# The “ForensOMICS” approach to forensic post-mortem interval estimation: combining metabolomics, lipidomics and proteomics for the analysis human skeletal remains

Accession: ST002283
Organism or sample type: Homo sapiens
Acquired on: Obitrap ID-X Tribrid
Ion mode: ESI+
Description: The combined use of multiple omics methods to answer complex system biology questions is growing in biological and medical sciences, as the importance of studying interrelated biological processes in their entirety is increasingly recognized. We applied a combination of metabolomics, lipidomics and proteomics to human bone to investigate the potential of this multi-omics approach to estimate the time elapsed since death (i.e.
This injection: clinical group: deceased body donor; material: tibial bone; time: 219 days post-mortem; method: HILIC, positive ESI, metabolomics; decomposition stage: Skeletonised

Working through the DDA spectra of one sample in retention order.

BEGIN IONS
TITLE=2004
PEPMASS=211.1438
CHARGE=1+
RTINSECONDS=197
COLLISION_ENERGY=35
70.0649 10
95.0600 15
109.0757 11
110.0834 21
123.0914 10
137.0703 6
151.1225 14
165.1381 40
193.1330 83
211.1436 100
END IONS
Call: Likely formula C11H18N2O2 ([M+H]+, ion C11H19N2O2+). (p = 0.99).
Assigned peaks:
  70.0649 C4H8N+
  95.0600 C5H7N2+
  109.0757 C6H9N2+
  123.0914 C7H11N2+ (loss of C4H8O2)
  137.0703 C7H9N2O+ (loss of C4H10O)
  151.1225 C9H15N2+ (loss of C2H4O2)
  165.1381 C10H17N2+ (loss of CH2O2)
  193.1330 C11H17N2O+ (loss of H2O)
  211.1436 C11H19N2O2+ (precursor)

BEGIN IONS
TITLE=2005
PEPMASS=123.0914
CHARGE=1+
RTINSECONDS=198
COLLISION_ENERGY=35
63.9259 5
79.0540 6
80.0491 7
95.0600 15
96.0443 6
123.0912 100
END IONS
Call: Likely formula C7H10N2 ([M+H]+, ion C7H11N2+). (p = 0.90).
Candidates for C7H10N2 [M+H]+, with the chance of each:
  2-ethyl-5-methylpyrazine, CCc1cnc(C)cn1 (0.41)
  2,3,4,4a-tetrahydro-1H-cyclopenta[c]pyridazine, C1=CC2CCNNC2=C1 (0.08)
  3a,4,5,6-tetrahydro-1H-benzimidazole, C1=NC2CCCC=C2N1 (0.05)
  not listed (0.46)
Assigned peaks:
  79.0540 C6H7+ (loss of CH4N2)
  80.0491 C5H6N+ (loss of C2H5N)
  95.0600 C5H7N2+ (loss of C2H4)
  123.0912 C7H11N2+ (precursor)

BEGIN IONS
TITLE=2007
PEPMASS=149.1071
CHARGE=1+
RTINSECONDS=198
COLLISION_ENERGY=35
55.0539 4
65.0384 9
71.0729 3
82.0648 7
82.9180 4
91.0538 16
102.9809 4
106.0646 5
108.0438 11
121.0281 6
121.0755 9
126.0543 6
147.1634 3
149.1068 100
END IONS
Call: Ion formula C9H13N2+; adduct and structure open. (p = 1.00).
Candidates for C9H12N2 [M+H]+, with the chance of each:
  benzyl(ethyl)diazene, CCN=NCc1ccccc1 (0.05)
  7-Methyl-1,2,3,4-tetrahydro-1,8-naphthyridine, Cc1ccc2c(n1)NCCC2 (0.05)
  not listed (0.90)
Assigned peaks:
  55.0539 C4H7+ (loss of C5H6N2)
  65.0384 C5H5+ (loss of C4H8N2)
  82.0648 C5H8N+ (loss of C4H5N)
  91.0538 C7H7+ (loss of C2H6N2)
  106.0646 C7H8N+ (loss of C2H5N)
  121.0755 C7H9N2+ (loss of C2H4)
  149.1068 C9H13N2+ (precursor)

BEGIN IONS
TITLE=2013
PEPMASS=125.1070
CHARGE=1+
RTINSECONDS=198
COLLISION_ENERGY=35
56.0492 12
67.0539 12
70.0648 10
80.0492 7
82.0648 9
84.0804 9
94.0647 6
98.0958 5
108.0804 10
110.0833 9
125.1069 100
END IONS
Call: Ion formula C7H13N2+; adduct and structure open. (p = 1.00).
Assigned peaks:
  56.0492 C3H6N+ (loss of C4H7N)
  67.0539 C5H7+ (loss of C2H6N2)
  70.0648 C4H8N+ (loss of C3H5N)
  80.0492 C5H6N+ (loss of C2H7N)
  82.0648 C5H8N+ (loss of C2H5N)
  84.0804 C5H10N+ (loss of C2H3N)
  94.0647 C6H8N+ (loss of CH5N)
  98.0958 C6H12N+ (loss of HCN)
  108.0804 C7H10N+ (loss of NH3)
  125.1069 C7H13N2+ (precursor)

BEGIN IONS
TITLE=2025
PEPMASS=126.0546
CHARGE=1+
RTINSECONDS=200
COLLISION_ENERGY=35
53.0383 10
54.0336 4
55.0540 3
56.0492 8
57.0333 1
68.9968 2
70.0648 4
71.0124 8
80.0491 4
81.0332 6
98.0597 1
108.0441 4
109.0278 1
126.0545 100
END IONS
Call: Ion formula C6H8NO2+; adduct and structure open. (p = 1.00).
Assigned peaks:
  53.0383 C4H5+ (loss of C2H3NO2)
  54.0336 C3H4N+ (loss of C3H4O2)
  55.0540 C4H7+ (loss of C2HNO2)
  56.0492 C3H6N+ (loss of C3H2O2)
  57.0333 C3H5O+ (loss of C3H3NO)
  68.9968 C3HO2+ (loss of C3H7N)
  70.0648 C4H8N+ (loss of C2O2)
  71.0124 C3H3O2+ (loss of C3H5N)
  80.0491 C5H6N+ (loss of CH2O2)
  81.0332 C5H5O+ (loss of CH3NO)
  98.0597 C5H8NO+ (loss of CO)
  108.0441 C6H6NO+ (loss of H2O)
  109.0278 C6H5O2+ (loss of NH3)
  126.0545 C6H8NO2+ (precursor)

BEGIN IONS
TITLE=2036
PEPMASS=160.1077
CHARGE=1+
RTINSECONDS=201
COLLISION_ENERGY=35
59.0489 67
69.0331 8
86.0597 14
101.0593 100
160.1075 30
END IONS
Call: Likely formula C6H13N3O2 ([M+H]+, ion C6H14N3O2+). Class: Carboxylic acids and derivatives. (p = 1.00).
Candidates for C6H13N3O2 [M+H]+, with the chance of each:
  Guanidinobutyric acid methyl ester, COC(=O)CCCNC(=N)N (0.49)
  not listed (0.51)
Assigned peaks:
  59.0489 C3H7O+
  69.0331 C4H5O+ (loss of C2H9N3O)
  86.0597 C4H8NO+ (loss of C2H6N2O)
  101.0593 C5H9O2+ (loss of CH5N3)
  160.1075 C6H14N3O2+ (precursor)

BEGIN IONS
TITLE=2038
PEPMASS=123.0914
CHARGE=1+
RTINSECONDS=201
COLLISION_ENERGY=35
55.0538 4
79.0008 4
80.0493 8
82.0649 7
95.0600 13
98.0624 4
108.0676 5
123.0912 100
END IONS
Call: Ion formula C7H11N2+; adduct and structure open. (p = 1.00).
Assigned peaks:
  55.0538 C4H7+ (loss of C3H4N2)
  80.0493 C5H6N+ (loss of C2H5N)
  82.0649 C5H8N+ (loss of C2H3N)
  95.0600 C5H7N2+ (loss of C2H4)
  108.0676 C6H8N2+•
  123.0912 C7H11N2+ (precursor)

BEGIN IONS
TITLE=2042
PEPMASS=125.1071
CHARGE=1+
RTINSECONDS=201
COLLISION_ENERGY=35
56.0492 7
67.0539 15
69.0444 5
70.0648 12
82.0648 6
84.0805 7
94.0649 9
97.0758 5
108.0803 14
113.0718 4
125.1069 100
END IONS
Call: Ion formula C7H13N2+; adduct and structure open. (p = 1.00).
Assigned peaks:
  56.0492 C3H6N+ (loss of C4H7N)
  67.0539 C5H7+ (loss of C2H6N2)
  69.0444 C3H5N2+ (loss of C4H8)
  70.0648 C4H8N+ (loss of C3H5N)
  82.0648 C5H8N+ (loss of C2H5N)
  84.0805 C5H10N+ (loss of C2H3N)
  94.0649 C6H8N+ (loss of CH5N)
  97.0758 C5H9N2+ (loss of C2H4)
  108.0803 C7H10N+ (loss of NH3)
  125.1069 C7H13N2+ (precursor)
